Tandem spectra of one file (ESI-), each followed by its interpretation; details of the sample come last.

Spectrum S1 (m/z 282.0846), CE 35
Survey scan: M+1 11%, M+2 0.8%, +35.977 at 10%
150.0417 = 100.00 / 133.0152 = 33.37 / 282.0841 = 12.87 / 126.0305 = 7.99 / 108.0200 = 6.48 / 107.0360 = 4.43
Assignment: Guanosine, C10H13N5O5, [M-H]-, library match (level 2). SMILES Nc1nc(=O)c2ncn(C3OC(CO)C(O)C3O)c2[nH]1. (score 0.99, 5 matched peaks). Retention 276 s.
Peak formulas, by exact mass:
107.0360 = C4H3N4-
108.0200 = C4H2N3O-
126.0305 = C4H4N3O2-
150.0417 = C5H4N5O- (piece *n1cnc2c(=O)nc(N)[nH]c21)
282.0841 = precursor

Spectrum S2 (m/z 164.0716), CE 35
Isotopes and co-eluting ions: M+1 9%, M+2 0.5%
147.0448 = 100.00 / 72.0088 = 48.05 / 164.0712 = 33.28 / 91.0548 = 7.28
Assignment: [M-H]- of C9H11NO2: Phenylalanine, NC(Cc1ccccc1)C(=O)O. Confidence 0.97. Retention 282 s.
Possible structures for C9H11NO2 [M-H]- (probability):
Phenylalanine, NC(Cc1ccccc1)C(=O)O, p=97%
something else, p=3%
Peak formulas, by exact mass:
72.0088 = C2H2NO2- (loss of C7H8)
91.0548 = C7H7- (piece *Cc1ccccc1)
147.0448 = C9H7O2- (loss of NH3)
164.0712 = precursor

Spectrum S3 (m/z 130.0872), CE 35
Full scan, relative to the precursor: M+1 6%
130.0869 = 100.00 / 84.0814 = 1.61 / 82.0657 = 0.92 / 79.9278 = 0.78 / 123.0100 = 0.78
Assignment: Composition C6H12NO2-; not identified further. Class: Carboxylic acids and derivatives. Confidence 1.00. Retention 282 s.
Peak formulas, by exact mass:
82.0657 = C5H8N- (loss of CH4O2)
84.0814 = C5H10N- (loss of CH2O2)
130.0869 = precursor

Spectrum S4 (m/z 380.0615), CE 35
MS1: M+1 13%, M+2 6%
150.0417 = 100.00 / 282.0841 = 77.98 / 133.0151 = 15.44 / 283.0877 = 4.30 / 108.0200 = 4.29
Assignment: Best formula C10H16N5O9P as [M-H]-; not identified further. Retention 280 s.
Peak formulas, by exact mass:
108.0200 = C4H2N3O-
150.0417 = C5H4N5O-
282.0841 = C10H12N5O5- (loss of H3PO4)

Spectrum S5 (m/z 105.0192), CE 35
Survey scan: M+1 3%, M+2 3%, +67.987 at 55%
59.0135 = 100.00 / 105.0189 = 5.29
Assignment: Composition C3H5O4-; not identified further. Confidence 1.00. Retention 273 s.
Peak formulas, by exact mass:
59.0135 = C2H3O2- (loss of CH2O2)
105.0189 = precursor

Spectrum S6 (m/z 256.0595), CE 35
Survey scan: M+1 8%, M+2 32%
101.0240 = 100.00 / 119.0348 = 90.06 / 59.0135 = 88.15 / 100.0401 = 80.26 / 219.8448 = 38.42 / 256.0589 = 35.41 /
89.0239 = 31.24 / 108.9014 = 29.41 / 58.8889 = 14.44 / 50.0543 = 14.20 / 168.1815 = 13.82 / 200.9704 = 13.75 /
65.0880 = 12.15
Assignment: Likely formula C8H15NO6 ([M+Cl]-, ion C8H15ClNO6-). Confidence 0.96. Retention 272 s.
Possible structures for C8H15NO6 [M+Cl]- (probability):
N-acetylglucosamine, CC(=O)NC1C(O)OC(CO)C(O)C1O, p=30%
N-Acetyl-D-Mannosamine, CC(=O)NC(C=O)C(O)C(O)C(O)CO, p=9%
something else, p=61%
Peak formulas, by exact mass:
59.0135 = C2H3O2-
89.0239 = C3H5O3-
100.0401 = C4H6NO2-
101.0240 = C4H5O3-
119.0348 = C4H7O4-
256.0589 = precursor

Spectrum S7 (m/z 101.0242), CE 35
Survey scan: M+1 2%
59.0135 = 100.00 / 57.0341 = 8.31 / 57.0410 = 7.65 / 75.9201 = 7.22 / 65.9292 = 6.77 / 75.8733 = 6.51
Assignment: Composition C4H5O3-; not identified further. Confidence 1.00. Retention 275 s.
Peak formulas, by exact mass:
57.0341 = C3H5O- (loss of CO2)
59.0135 = C2H3O2- (loss of C2H2O)

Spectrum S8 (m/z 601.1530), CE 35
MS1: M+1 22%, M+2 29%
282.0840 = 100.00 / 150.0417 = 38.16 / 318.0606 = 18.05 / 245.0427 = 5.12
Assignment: Composition C20H26ClN10O10-; not identified further. Another ion of the same compound would help confirm this. Confidence 0.97. Retention 283 s.
Peak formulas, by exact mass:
150.0417 = C5H4N5O-

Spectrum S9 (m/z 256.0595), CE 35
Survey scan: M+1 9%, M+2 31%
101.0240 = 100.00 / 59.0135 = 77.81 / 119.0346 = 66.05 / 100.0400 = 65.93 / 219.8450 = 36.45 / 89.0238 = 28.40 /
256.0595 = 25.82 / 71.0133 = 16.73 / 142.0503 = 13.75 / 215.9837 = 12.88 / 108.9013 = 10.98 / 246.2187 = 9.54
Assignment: Likely formula C8H15NO6 ([M+Cl]-, ion C8H15ClNO6-). Confidence 0.96. Retention 283 s.
Possible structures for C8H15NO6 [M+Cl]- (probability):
N-acetylglucosamine, CC(=O)NC1C(O)OC(CO)C(O)C1O, p=30%
N-Acetyl-D-Mannosamine, CC(=O)NC(C=O)C(O)C(O)C(O)CO, p=9%
something else, p=61%
Peak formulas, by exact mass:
59.0135 = C2H3O2-
71.0133 = C3H3O2-
89.0238 = C3H5O3-
100.0400 = C4H6NO2-
101.0240 = C4H5O3-
119.0346 = C4H7O4-
142.0503 = C6H8NO3-
256.0595 = precursor

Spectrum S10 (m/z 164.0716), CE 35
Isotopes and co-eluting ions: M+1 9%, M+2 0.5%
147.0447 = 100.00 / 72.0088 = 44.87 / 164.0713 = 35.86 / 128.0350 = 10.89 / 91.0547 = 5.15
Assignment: [M-H]- of C9H11NO2: Phenylalanine, NC(Cc1ccccc1)C(=O)O. Confidence 0.97. Retention 271 s.
Possible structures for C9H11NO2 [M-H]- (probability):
Phenylalanine, NC(Cc1ccccc1)C(=O)O, p=97%
something else, p=3%
Peak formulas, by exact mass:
72.0088 = C2H2NO2- (loss of C7H8)
91.0547 = C7H7- (piece *Cc1ccccc1)
147.0447 = C9H7O2- (loss of NH3)
164.0713 = precursor

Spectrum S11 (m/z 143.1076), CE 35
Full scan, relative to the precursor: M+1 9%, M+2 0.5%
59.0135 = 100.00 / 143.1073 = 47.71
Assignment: Likely formula C8H16O2 ([M-H]-, ion C8H15O2-). Confidence 0.96. Retention 278 s.
Possible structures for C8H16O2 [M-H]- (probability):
Hexyl acetate, CCCCCCOC(C)=O, p=25%
something else, p=75%
Peak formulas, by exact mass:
59.0135 = C2H3O2- (loss of C6H12)
143.1073 = precursor

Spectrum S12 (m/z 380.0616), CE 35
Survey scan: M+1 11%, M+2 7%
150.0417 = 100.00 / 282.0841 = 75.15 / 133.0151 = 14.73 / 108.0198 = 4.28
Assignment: C10H15N5O9P- fits the precursor and fragments; [M-H]- of C10H16N5O9P. Structure not assigned. Retention 275 s.
Peak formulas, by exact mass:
108.0198 = C4H2N3O-
150.0417 = C5H4N5O-
282.0841 = C10H12N5O5- (loss of H3PO4)

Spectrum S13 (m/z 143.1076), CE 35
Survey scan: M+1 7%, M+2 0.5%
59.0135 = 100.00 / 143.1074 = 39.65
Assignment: Likely formula C8H16O2 ([M-H]-, ion C8H15O2-). Confidence 0.95. Retention 284 s.
Possible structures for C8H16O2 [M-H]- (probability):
Hexyl acetate, CCCCCCOC(C)=O, p=25%
something else, p=75%
Peak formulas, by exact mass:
59.0135 = C2H3O2- (loss of C6H12)
143.1074 = precursor

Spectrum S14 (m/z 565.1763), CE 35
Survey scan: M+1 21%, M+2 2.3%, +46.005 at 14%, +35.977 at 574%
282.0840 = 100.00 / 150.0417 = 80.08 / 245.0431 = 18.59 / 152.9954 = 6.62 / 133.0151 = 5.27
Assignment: Composition C20H25N10O10-; not identified further. Confidence 0.99. Retention 283 s.
Peak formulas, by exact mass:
150.0417 = C5H4N5O-
245.0431 = C11H7N3O4-•

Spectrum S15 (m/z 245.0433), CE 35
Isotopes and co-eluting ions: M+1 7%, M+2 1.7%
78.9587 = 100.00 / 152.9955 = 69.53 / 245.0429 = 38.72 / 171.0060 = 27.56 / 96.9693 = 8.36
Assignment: Composition C6H14O8P-; not identified further. Confidence 1.00. Retention 280 s.
Peak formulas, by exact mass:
78.9587 = O3P-
96.9693 = H2O4P-
152.9955 = C3H6O5P- (loss of C3H8O3)
171.0060 = C3H8O6P- (loss of C3H6O2)
245.0429 = precursor

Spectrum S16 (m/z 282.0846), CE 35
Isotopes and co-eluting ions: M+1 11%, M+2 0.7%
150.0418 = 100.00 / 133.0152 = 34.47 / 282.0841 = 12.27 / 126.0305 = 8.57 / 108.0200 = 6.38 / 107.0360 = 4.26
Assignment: Putatively Guanosine (C10H13N5O5, [M-H]-): Nc1nc(=O)c2ncn(C3OC(CO)C(O)C3O)c2[nH]1. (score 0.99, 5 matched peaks). Retention 281 s.
Peak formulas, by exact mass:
107.0360 = C4H3N4-
108.0200 = C4H2N3O-
126.0305 = C4H4N3O2-
150.0418 = C5H4N5O- (piece *n1cnc2c(=O)nc(N)[nH]c21)
282.0841 = precursor

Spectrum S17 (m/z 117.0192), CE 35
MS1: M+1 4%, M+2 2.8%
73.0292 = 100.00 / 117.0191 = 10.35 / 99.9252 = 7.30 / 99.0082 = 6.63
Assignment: Likely formula C4H6O4 ([M-H]-, ion C4H5O4-). Confidence 0.95. Retention 280 s.
Possible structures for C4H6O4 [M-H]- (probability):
Succinic acid, O=C(O)CCC(=O)O, p=22%
CC(O)C(=O)C(=O)O, p=3%
something else, p=75%
Peak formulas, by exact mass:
73.0292 = C3H5O2- (loss of CO2)
99.0082 = C4H3O3- (loss of H2O)
117.0191 = precursor

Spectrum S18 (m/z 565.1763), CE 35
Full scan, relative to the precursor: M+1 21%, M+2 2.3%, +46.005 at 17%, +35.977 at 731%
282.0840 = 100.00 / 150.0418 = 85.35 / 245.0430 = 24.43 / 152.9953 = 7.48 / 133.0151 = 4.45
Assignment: Composition C20H25N10O10-; not identified further. Another ion of the same compound would help confirm this. Confidence 0.94. Retention 277 s.
Peak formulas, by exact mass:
150.0418 = C5H4N5O-

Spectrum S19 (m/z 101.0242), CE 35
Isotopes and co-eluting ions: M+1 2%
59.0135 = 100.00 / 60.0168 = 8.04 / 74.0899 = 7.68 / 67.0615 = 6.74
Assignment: Composition C4H5O3-; not identified further. Confidence 1.00. Retention 270 s.
Peak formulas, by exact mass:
59.0135 = C2H3O2- (loss of C2H2O)

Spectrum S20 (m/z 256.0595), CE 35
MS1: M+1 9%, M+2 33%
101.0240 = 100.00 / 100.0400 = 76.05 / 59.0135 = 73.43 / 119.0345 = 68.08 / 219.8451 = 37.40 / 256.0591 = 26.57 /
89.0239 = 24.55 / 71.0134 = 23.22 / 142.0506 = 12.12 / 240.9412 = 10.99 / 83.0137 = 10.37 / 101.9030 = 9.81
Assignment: Likely formula C8H15NO6 ([M+Cl]-, ion C8H15ClNO6-). Class: Organooxygen compounds. Confidence 0.94. Retention 278 s.
Possible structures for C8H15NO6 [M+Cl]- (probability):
N-acetylglucosamine, CC(=O)NC1C(O)OC(CO)C(O)C1O, p=30%
N-Acetyl-D-Mannosamine, CC(=O)NC(C=O)C(O)C(O)C(O)CO, p=9%
something else, p=61%
Peak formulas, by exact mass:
59.0135 = C2H3O2-
71.0134 = C3H3O2-
83.0137 = C4H3O2-
89.0239 = C3H5O3-
100.0400 = C4H6NO2-
101.0240 = C4H5O3-
119.0345 = C4H7O4-
142.0506 = C6H8NO3-
256.0591 = precursor

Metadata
Organism: Vibrio cholerae
Mass spectrometer: Thermo Fusion Orbitrap
Study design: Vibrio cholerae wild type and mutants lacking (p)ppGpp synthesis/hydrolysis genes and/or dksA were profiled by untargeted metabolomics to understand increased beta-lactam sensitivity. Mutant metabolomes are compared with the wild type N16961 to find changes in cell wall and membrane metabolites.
Sample: method: hilic neg; material: bacterial cells; strain: N16961 background; sample source: Bacterial origin; factor: mutanat
Dataset: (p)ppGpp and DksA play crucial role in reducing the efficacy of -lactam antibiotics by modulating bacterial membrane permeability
